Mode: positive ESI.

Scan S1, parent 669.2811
188.1302|1000
466.1859|716
240.1177|638
260.0563|567
333.1305|567
464.1924|504
465.1830|504
242.0421|465
277.0606|417
467.1609|417
211.7541|409
464.1376|394
206.1337|370
446.1477|362
484.1293|362
230.0564|339
404.9742|331
539.0961|323
500.8441|315
467.2039|307
151.1840|291
279.0695|291
335.1330|291
410.0949|283
555.0251|283
462.0063|276
548.8510|276
466.0702|260 "C24H14F2NO7+"
317.1103|252
421.2035|236
396.1617|228
487.5865|205
390.1272|197
464.2266|189
386.0153|142
543.1886|142 "C28H29F2N2O7+"
ID: Best formula C36H39F3N2O7 as [M+H]+; not identified further. It comes off at 1.1 min.

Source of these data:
Sample origin: Homo sapiens
Instrument: maXis
Sample: method: C18 positive ESI, maXis Q-TOF; time: week 9; treatment: personal products resumed; clinical group: healthy; material: skin swab, Face
Data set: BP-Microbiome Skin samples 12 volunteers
